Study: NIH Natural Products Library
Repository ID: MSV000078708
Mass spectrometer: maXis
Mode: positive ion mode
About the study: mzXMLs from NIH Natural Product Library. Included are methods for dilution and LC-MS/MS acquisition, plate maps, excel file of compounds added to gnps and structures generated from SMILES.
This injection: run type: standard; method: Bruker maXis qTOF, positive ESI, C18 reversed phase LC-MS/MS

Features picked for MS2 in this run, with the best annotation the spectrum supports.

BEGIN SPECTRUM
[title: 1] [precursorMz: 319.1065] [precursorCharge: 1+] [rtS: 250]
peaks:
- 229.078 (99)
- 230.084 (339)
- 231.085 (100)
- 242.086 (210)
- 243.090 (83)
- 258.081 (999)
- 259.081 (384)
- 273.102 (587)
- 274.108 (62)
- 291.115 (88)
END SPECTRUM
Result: C19H15N2O3+; most likely C19H14N2O3 as [M+H]+. No structure assigned. Likely class: Harmala alkaloids.
Candidates for C19H14N2O3 [M+H]+, with the chance of each: 0.23 COc1ccc(-c2nc(C(=O)O)cc3c2[nH]c2ccccc23)cc1; 0.07 COc1cccc(-c2nc(C(=O)O)cc3c2[nH]c2ccccc23)c1; 0.03 COc1ccccc1-c1nc(C(=O)O)cc2c1[nH]c1ccccc12; 0.67 something else
Peak formulas, by exact mass: m/z 229.078 C16H9N2+; m/z 273.102 C18H13N2O+; m/z 291.115 C18H15N2O2+

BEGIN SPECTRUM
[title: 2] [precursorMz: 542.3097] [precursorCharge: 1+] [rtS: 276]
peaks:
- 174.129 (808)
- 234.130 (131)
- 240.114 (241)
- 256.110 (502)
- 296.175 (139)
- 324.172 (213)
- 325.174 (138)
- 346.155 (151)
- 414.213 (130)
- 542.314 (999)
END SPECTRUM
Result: C32H40N5O3+; most likely C32H39N5O3 as [M+H]+. No structure assigned. Likely class: Carboxylic acids and derivatives.
Peak formulas, by exact mass: m/z 174.129 C12H16N+; m/z 234.130 C17H16N+; m/z 240.114 C14H14N3O+; m/z 325.174 C23H21N2+; m/z 346.155 C21H20N3O2+; m/z 542.314 C32H40N5O3+ precursor

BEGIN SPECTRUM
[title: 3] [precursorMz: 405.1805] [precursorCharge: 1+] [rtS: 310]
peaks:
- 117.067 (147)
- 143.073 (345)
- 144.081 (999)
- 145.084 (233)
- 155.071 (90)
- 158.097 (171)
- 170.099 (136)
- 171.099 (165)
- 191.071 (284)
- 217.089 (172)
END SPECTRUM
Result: Level 3: C24H24N2O4 | [M+H]+ | Cc1cc(OC(C)C(=O)NCCc2c[nH]c3ccccc23)c2c(C)cc(=O)oc2c1 or isomer. (Coumarins and derivatives).
Peak formulas, by exact mass: m/z 117.067 C4H9N2O2+; m/z 144.081 C10H10N+; m/z 155.071 C8H11O3+; m/z 158.097 C11H12N+; m/z 170.099 C12H12N+; m/z 191.071 C11H11O3+

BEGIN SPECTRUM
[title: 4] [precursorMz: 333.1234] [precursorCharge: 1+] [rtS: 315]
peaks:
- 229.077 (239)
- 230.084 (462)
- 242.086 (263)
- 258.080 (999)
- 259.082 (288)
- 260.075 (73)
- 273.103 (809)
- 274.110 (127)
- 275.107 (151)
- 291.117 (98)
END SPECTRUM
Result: C20H17N2O3+; most likely C20H16N2O3 as [M+H]+. No structure assigned. Likely class: Harmala alkaloids.
Candidates for C20H16N2O3 [M+H]+, with the chance of each: 0.12 COC(=O)c1cc2c([nH]c3ccccc32)c(-c2ccc(OC)cc2)n1; 0.06 COC(=O)c1cc2c([nH]c3ccccc32)c(-c2ccccc2OC)n1; 0.82 something else
Peak formulas, by exact mass: m/z 229.077 C16H9N2+; m/z 230.084 C13H12NO3+; m/z 273.103 C18H13N2O+; m/z 291.117 C18H15N2O2+

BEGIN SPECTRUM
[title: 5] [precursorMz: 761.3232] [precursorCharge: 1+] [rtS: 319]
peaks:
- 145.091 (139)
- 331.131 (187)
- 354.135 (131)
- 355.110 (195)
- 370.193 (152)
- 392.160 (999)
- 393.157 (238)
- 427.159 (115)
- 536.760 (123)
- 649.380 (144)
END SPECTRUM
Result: C40H46N6NaO8+; most likely C20H23N3O4 as [2M+Na]+. No structure assigned. Likely class: Carboxylic acids and derivatives. This ion alone may not settle the call.

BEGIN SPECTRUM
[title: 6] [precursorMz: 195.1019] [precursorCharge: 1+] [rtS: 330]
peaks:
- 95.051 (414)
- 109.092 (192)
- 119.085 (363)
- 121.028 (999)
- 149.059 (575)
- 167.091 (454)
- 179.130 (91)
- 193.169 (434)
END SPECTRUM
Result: C11H15O3+; most likely C11H14O3 as [M+H]+. No structure assigned.
Candidates for C11H14O3 [M+H]+, with the chance of each: 0.27 Butyl paraben, CCCCOC(=O)c1ccc(O)cc1; 0.07 Isobutyl salicylate, CC(C)COC(=O)c1ccccc1O; 0.04 Butyl salicylate, CCCCOC(=O)c1ccccc1O; 0.62 something else
Peak formulas, by exact mass: m/z 95.051 C6H7O+; m/z 119.085 C9H11+; m/z 121.028 C7H5O2+; m/z 149.059 C9H9O2+

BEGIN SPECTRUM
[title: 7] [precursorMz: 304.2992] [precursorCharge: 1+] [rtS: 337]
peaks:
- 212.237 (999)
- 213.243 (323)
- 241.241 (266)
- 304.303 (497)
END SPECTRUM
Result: Ion formula C21H38N+; adduct and structure open. Likely class: Benzene and substituted derivatives.
Peak formulas, by exact mass: m/z 212.237 C14H30N+; m/z 304.303 C21H38N+ precursor

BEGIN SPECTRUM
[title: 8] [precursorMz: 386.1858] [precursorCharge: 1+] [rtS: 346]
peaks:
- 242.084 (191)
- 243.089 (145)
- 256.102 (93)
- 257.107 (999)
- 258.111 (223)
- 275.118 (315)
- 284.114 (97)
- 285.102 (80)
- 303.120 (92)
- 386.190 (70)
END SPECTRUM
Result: C24H24N3O2+; most likely C24H23N3O2 as [M+H]+. No structure assigned. Likely class: Harmala alkaloids.
Candidates for C24H23N3O2 [M+H]+, with the chance of each: 0.18 Cc1ccccc1-c1[nH]c(C(=O)NCC2CCCO2)cc2c3ccccc3nc1-2; 0.18 Cc1ccc(-c2[nH]c(C(=O)NCC3CCCO3)cc3c4ccccc4nc2-3)cc1; 0.06 Cc1ccccc1-c1nc(C(=O)NCC2CCCO2)cc2c1[nH]c1ccccc12; 0.06 Cc1ccc(-c2nc(C(=O)NCC3CCCO3)cc3c2[nH]c2ccccc23)cc1; 0.52 something else
Peak formulas, by exact mass: m/z 257.107 C18H13N2+; m/z 275.118 C18H15N2O+; m/z 285.102 C19H13N2O+; m/z 386.190 C24H24N3O2+ precursor

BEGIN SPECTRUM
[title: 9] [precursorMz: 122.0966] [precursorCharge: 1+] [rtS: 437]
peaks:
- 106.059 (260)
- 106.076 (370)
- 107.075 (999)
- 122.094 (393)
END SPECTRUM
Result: C8H12N+; most likely C8H11N as [M+H]+. No structure assigned.
Candidates for C8H11N [M+H]+, with the chance of each: 0.37 N,N-Dimethylaniline, CN(C)c1ccccc1; 0.10 2,4-Dimethylaniline, Cc1ccc(N)c(C)c1; 0.10 3,4-Dimethylaniline, Cc1ccc(N)cc1C; 0.43 something else

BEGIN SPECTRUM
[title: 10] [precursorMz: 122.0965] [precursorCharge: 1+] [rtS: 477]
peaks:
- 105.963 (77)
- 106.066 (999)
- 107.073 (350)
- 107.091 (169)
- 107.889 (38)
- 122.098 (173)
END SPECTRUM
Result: C8H12N+; most likely C8H11N as [M+H]+. No structure assigned.
Candidates for C8H11N [M+H]+, with the chance of each: 0.33 N,N-Dimethylaniline, CN(C)c1ccccc1; 0.67 something else
Peak formulas, by exact mass: m/z 106.066 C7H8N+; m/z 122.098 C8H12N+ precursor

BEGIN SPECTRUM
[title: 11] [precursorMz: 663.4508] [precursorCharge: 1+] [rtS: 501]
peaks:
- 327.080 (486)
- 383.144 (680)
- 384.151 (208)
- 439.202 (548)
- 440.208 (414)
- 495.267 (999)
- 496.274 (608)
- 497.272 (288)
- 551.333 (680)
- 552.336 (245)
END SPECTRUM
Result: Ion formula C42H64O4P+; adduct and structure open. Likely class: Organic phosphoric acids and derivatives.
Peak formulas, by exact mass: m/z 383.144 C22H24O4P+; m/z 439.202 C26H32O4P+; m/z 495.267 C30H40O4P+; m/z 551.333 C34H48O4P+
